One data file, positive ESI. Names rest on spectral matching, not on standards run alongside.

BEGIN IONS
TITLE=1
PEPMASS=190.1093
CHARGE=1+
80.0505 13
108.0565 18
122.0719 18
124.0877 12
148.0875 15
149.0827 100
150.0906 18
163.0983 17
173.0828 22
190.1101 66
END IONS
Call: The ion is C9H12N5+. Retention time: 9.2 min.
Peaks: 190.1101 = precursor; 173.0828 = C9H9N4+; 163.0983 = C8H11N4+; 150.0906 = C7H10N4+•; 149.0827 = C7H9N4+; 148.0875 = C8H10N3+; 124.0877 = C6H10N3+; 122.0719 = C6H8N3+; 108.0565 = C5H6N3+; 80.0505 = C5H6N+

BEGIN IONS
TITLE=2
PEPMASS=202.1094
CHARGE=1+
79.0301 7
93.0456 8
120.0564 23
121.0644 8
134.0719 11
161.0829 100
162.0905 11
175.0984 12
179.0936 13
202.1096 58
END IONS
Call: The ion is C10H12N5+. Retention time: 8.4 min.
Peaks: 202.1096 = precursor; 175.0984 = C9H11N4+; 162.0905 = C8H10N4+•; 161.0829 = C8H9N4+; 134.0719 = C7H8N3+; 120.0564 = C6H6N3+; 93.0456 = C5H5N2+; 79.0301 = C4H3N2+

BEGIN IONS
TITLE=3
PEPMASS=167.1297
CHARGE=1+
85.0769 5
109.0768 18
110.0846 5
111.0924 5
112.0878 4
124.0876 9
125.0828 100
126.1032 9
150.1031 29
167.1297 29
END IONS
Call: Ion C8H15N4+, likely [M+H]+ of C8H14N4; structure open. Retention time: 8.7 min.
Peaks: 167.1297 = precursor; 150.1031 = C8H12N3+; 126.1032 = C6H12N3+; 125.0828 = C5H9N4+; 124.0876 = C6H10N3+; 112.0878 = C5H10N3+; 111.0924 = C6H11N2+; 109.0768 = C6H9N2+; 85.0769 = C4H9N2+

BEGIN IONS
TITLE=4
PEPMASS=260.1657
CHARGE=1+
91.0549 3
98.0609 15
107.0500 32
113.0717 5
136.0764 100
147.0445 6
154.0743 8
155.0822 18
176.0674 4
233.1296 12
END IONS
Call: Ion C16H22NO2+, likely [M+H]+ of C16H21NO2; structure open. Retention time: 9.3 min.
Peaks: 147.0445 = C9H7O2+; 136.0764 = C8H10NO+; 107.0500 = C7H7O+; 98.0609 = C5H8NO+

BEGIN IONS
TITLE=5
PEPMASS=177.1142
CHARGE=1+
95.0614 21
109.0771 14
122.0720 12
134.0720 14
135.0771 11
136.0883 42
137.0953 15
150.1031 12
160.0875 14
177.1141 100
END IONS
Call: The ion is C9H13N4+. Retention time: 9.0 min.
Peaks: 177.1141 = precursor; 160.0875 = C9H10N3+; 150.1031 = C8H12N3+; 137.0953 = C7H11N3+•; 136.0883 = C7H10N3+; 134.0720 = C7H8N3+; 122.0720 = C6H8N3+; 109.0771 = C6H9N2+; 95.0614 = C5H7N2+

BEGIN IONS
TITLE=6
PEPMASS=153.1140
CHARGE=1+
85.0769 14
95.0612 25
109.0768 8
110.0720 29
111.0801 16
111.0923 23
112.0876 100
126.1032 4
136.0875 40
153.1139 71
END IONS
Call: The ion is C7H13N4+. Retention time: 9.3 min.
Peaks: 153.1139 = precursor; 136.0875 = C7H10N3+; 126.1032 = C6H12N3+; 112.0876 = C5H10N3+; 111.0923 = C6H11N2+; 110.0720 = C5H8N3+; 109.0768 = C6H9N2+; 95.0612 = C5H7N2+; 85.0769 = C4H9N2+

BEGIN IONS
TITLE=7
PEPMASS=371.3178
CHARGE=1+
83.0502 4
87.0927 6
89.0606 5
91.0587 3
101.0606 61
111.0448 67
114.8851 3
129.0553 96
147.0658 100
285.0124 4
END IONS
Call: [M+H]+ of C22H42O4. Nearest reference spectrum Di(2-ethylhexyl) adipate, CCCCC(CC)COC(=O)CCCCC(=O)OCC(CC)CCCC; the fit is partial, so an isomer is as likely. Compound class: Lipids and lipid-like molecules > Fatty Acyls. Retention time: 8.4 min.
Peaks: 147.0658 = C6H11O4+; 129.0553 = C6H9O3+; 111.0448 = C6H7O2+; 101.0606 = C5H9O2+; 83.0502 = C5H7O+

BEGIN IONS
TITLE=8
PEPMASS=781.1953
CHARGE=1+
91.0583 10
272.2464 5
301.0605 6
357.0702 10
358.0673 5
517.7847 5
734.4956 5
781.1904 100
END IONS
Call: Unassigned. Retention time: 8.9 min.

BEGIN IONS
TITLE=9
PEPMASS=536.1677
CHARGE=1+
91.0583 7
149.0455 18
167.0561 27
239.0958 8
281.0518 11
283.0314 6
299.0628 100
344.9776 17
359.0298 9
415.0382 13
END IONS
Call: Not annotated. Retention time: 9.8 min.

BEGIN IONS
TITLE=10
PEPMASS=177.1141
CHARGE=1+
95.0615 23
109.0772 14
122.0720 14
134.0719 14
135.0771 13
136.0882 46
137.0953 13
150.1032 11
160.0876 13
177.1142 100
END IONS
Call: The ion is C9H13N4+. Retention time: 9.7 min.
Peaks: 177.1142 = precursor; 160.0876 = C9H10N3+; 150.1032 = C8H12N3+; 137.0953 = C7H11N3+•; 136.0882 = C7H10N3+; 134.0719 = C7H8N3+; 122.0720 = C6H8N3+; 109.0772 = C6H9N2+; 95.0615 = C5H7N2+

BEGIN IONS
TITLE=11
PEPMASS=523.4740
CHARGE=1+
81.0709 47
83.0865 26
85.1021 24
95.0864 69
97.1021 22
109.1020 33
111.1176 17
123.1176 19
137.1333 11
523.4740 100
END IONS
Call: Tentative composition C33H63O4+. Retention time: 9.9 min.
Peaks: 523.4740 = precursor; 137.1333 = C10H17+; 123.1176 = C9H15+; 111.1176 = C8H15+; 109.1020 = C8H13+; 97.1021 = C7H13+; 95.0864 = C7H11+; 85.1021 = C6H13+; 83.0865 = C6H11+; 81.0709 = C6H9+

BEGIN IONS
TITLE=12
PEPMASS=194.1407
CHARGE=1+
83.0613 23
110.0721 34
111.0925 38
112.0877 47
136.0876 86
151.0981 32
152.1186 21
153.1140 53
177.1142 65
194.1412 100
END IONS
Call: The ion is C9H16N5+. Retention time: 8.9 min.
Peaks: 194.1412 = precursor; 153.1140 = C7H13N4+; 152.1186 = C8H14N3+; 151.0981 = C7H11N4+; 136.0876 = C7H10N3+; 112.0877 = C5H10N3+; 111.0925 = C6H11N2+; 110.0721 = C5H8N3+; 83.0613 = C4H7N2+

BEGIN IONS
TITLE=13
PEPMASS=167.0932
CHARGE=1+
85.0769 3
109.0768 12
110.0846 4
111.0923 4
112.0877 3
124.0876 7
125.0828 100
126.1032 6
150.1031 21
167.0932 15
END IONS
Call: Ion C7H11N4O+, likely [M+H]+ of C7H10N4O; structure open. Class: Organonitrogen compounds. Retention time: 9.0 min.
Peaks: 167.0932 = precursor; 125.0828 = C5H9N4+; 124.0876 = C6H10N3+; 111.0923 = C6H11N2+; 109.0768 = C6H9N2+
Ranked candidates for C7H10N4O [M+H]+: CC(=O)Nc1nc(C)nc(C)n1 (in silico) 9%; CC(=O)Nc1nnc(C)c(C)n1 (in silico) 5%; N-(4-amino-2-methylpyrimidin-5-yl)acetamide, CC(=O)Nc1cnc(C)nc1N 4%; something else 82%

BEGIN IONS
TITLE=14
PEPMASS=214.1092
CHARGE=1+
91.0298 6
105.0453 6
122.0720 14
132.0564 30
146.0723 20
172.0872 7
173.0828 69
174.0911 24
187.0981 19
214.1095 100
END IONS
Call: The ion is C11H12N5+. Retention time: 9.5 min.
Peaks: 214.1095 = precursor; 187.0981 = C10H11N4+; 174.0911 = C9H10N4+•; 173.0828 = C9H9N4+; 172.0872 = C10H10N3+; 146.0723 = C8H8N3+; 132.0564 = C7H6N3+; 122.0720 = C6H8N3+; 105.0453 = C6H5N2+; 91.0298 = C5H3N2+

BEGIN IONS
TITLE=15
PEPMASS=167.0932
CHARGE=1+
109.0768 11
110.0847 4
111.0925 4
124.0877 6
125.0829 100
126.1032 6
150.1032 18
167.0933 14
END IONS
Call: Ion C7H11N4O+, likely [M+H]+ of C7H10N4O; structure open. Class: Organonitrogen compounds. Retention time: 9.4 min.
Peaks: 167.0933 = precursor; 125.0829 = C5H9N4+; 124.0877 = C6H10N3+; 109.0768 = C6H9N2+
Ranked candidates for C7H10N4O [M+H]+: CC(=O)Nc1nc(C)nc(C)n1 (in silico) 9%; CC(=O)Nc1nnc(C)c(C)n1 (in silico) 5%; N-(4-amino-2-methylpyrimidin-5-yl)acetamide, CC(=O)Nc1cnc(C)nc1N 4%; something else 82%

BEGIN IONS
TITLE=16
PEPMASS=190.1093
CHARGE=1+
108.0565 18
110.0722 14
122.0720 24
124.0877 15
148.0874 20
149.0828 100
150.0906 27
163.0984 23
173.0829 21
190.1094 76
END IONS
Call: The ion is C9H12N5+. Retention time: 8.4 min.
Peaks: 190.1094 = precursor; 173.0829 = C9H9N4+; 163.0984 = C8H11N4+; 150.0906 = C7H10N4+•; 149.0828 = C7H9N4+; 148.0874 = C8H10N3+; 124.0877 = C6H10N3+; 122.0720 = C6H8N3+; 110.0722 = C5H8N3+; 108.0565 = C5H6N3+

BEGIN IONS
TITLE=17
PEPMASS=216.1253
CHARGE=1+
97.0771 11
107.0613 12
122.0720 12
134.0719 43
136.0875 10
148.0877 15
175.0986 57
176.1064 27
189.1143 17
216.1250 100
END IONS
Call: The ion is C11H14N5+. Retention time: 8.3 min.
Peaks: 216.1250 = precursor; 189.1143 = C10H13N4+; 176.1064 = C9H12N4+•; 175.0986 = C9H11N4+; 148.0877 = C8H10N3+; 136.0875 = C7H10N3+; 134.0719 = C7H8N3+; 122.0720 = C6H8N3+; 107.0613 = C6H7N2+; 97.0771 = C5H9N2+

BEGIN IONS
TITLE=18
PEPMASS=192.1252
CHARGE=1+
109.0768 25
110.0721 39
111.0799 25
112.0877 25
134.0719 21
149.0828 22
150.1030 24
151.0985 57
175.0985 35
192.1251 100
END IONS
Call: The ion is C9H14N5+. Retention time: 8.5 min.
Peaks: 192.1251 = precursor; 175.0985 = C9H11N4+; 151.0985 = C7H11N4+; 150.1030 = C8H12N3+; 149.0828 = C7H9N4+; 134.0719 = C7H8N3+; 112.0877 = C5H10N3+; 110.0721 = C5H8N3+; 109.0768 = C6H9N2+

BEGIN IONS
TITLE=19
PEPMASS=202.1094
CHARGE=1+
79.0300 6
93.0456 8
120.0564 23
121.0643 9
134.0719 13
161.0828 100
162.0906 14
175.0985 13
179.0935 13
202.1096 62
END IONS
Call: The ion is C10H12N5+. Retention time: 8.8 min.
Peaks: 202.1096 = precursor; 175.0985 = C9H11N4+; 162.0906 = C8H10N4+•; 161.0828 = C8H9N4+; 134.0719 = C7H8N3+; 120.0564 = C6H6N3+; 93.0456 = C5H5N2+; 79.0300 = C4H3N2+

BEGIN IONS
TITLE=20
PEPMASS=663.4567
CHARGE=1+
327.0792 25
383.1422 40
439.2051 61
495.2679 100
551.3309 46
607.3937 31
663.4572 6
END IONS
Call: Level 2: Tris(2,4-di-tert-butylphenyl)phosphate | C42H63O4P | [M+H]+ | CC(C)(C)c1ccc(OP(=O)(Oc2ccc(C(C)(C)C)cc2C(C)(C)C)Oc2ccc(C(C)(C)C)cc2C(C)(C)C)c(C(C)(C)C)c1 Regioisomers cannot be ruled out by MS2. Class: Organic acids and derivatives > Organic phosphoric acids and derivatives. Retention time: 9.5 min.
Peaks: 663.4572 = precursor; 607.3937 = C38H56O4P+; 551.3309 = C34H48O4P+; 495.2679 = C30H40O4P+; 439.2051 = C26H32O4P+; 383.1422 = C22H24O4P+

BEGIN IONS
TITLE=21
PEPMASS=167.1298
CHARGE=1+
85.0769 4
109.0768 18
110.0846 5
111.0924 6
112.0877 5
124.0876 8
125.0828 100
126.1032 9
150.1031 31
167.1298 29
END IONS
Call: Ion C8H15N4+, likely [M+H]+ of C8H14N4; structure open. Retention time: 9.1 min.
Peaks: 167.1298 = precursor; 150.1031 = C8H12N3+; 126.1032 = C6H12N3+; 125.0828 = C5H9N4+; 124.0876 = C6H10N3+; 112.0877 = C5H10N3+; 111.0924 = C6H11N2+; 109.0768 = C6H9N2+

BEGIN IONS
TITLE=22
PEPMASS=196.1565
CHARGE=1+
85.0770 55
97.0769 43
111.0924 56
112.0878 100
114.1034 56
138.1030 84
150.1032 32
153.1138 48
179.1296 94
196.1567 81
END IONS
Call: The ion is C9H18N5+. Retention time: 8.5 min.
Peaks: 196.1567 = precursor; 179.1296 = C9H15N4+; 153.1138 = C7H13N4+; 150.1032 = C8H12N3+; 138.1030 = C7H12N3+; 114.1034 = C5H12N3+; 112.0878 = C5H10N3+; 111.0924 = C6H11N2+; 97.0769 = C5H9N2+; 85.0770 = C4H9N2+

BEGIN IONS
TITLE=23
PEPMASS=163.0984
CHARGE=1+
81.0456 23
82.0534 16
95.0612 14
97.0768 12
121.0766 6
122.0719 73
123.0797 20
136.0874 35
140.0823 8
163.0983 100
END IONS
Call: The ion is C8H11N4+. Retention time: 8.7 min.
Peaks: 163.0983 = precursor; 136.0874 = C7H10N3+; 123.0797 = C6H9N3+•; 122.0719 = C6H8N3+; 121.0766 = C7H9N2+; 97.0768 = C5H9N2+; 95.0612 = C5H7N2+; 81.0456 = C4H5N2+

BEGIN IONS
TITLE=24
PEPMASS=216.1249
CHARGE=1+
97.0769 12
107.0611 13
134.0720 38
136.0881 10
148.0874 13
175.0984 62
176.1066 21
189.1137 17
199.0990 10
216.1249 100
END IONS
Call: The ion is C11H14N5+. Retention time: 8.9 min.
Peaks: 216.1249 = precursor; 199.0990 = C11H11N4+; 189.1137 = C10H13N4+; 176.1066 = C9H12N4+•; 175.0984 = C9H11N4+; 148.0874 = C8H10N3+; 136.0881 = C7H10N3+; 134.0720 = C7H8N3+; 107.0611 = C6H7N2+; 97.0769 = C5H9N2+

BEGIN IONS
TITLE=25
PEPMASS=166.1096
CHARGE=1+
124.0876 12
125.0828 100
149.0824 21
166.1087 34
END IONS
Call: The ion is C7H12N5+. Retention time: 9.9 min.
Peaks: 166.1087 = precursor; 149.0824 = C7H9N4+; 125.0828 = C5H9N4+; 124.0876 = C6H10N3+

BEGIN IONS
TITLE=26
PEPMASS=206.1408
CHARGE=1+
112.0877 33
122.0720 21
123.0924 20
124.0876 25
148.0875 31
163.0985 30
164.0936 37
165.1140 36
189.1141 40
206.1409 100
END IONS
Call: The ion is C10H16N5+. Retention time: 8.5 min.
Peaks: 206.1409 = precursor; 189.1141 = C10H13N4+; 165.1140 = C8H13N4+; 164.0936 = C7H10N5+; 163.0985 = C8H11N4+; 148.0875 = C8H10N3+; 124.0876 = C6H10N3+; 123.0924 = C7H11N2+; 122.0720 = C6H8N3+; 112.0877 = C5H10N3+

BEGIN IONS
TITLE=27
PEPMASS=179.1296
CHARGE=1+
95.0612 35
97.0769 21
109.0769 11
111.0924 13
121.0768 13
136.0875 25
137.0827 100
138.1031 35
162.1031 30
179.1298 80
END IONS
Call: The ion is C9H15N4+. May be an in-source fragment of scan 22. Retention time: 8.5 min.
Peaks: 179.1298 = precursor; 162.1031 = C9H12N3+; 138.1031 = C7H12N3+; 137.0827 = C6H9N4+; 136.0875 = C7H10N3+; 121.0768 = C7H9N2+; 111.0924 = C6H11N2+; 109.0769 = C6H9N2+; 97.0769 = C5H9N2+; 95.0612 = C5H7N2+

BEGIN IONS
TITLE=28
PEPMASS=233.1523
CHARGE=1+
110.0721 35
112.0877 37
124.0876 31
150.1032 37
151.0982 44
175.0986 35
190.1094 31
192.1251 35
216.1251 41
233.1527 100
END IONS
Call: The ion is C11H17N6+. Another ion of the same compound would help confirm this. Retention time: 8.5 min.
Peaks: 233.1527 = precursor; 216.1251 = C11H14N5+; 192.1251 = C9H14N5+; 190.1094 = C9H12N5+; 175.0986 = C9H11N4+; 151.0982 = C7H11N4+; 150.1032 = C8H12N3+; 124.0876 = C6H10N3+; 112.0877 = C5H10N3+; 110.0721 = C5H8N3+

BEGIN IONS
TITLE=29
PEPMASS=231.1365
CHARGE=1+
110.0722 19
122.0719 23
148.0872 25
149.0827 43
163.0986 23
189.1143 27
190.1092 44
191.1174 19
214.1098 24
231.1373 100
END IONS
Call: The ion is C11H15N6+. Another ion of the same compound would help confirm this. Retention time: 8.6 min.
Peaks: 231.1373 = precursor; 214.1098 = C11H12N5+; 191.1174 = C9H13N5+•; 190.1092 = C9H12N5+; 189.1143 = C10H13N4+; 163.0986 = C8H11N4+; 149.0827 = C7H9N4+; 148.0872 = C8H10N3+; 122.0719 = C6H8N3+; 110.0722 = C5H8N3+

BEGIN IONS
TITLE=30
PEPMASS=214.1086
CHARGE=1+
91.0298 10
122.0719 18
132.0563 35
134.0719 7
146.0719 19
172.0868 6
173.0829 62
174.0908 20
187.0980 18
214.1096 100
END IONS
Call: The ion is C11H12N5+. Retention time: 9.1 min.
Peaks: 214.1096 = precursor; 187.0980 = C10H11N4+; 174.0908 = C9H10N4+•; 173.0829 = C9H9N4+; 146.0719 = C8H8N3+; 134.0719 = C7H8N3+; 132.0563 = C7H6N3+; 122.0719 = C6H8N3+; 91.0298 = C5H3N2+

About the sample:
MS platform: Q Exactive
Study design: Crude extracts of fungal and bacterial strains isolated from citrus trees under high citrus greening (HLB) pressure were profiled by LC-MS. All strains inhibited Liberibacter crescens in vitro. The design has no replicated comparison groups.
Run type: blank
Title: Florida Citrus Strains crude extracts - 02212020
MassIVE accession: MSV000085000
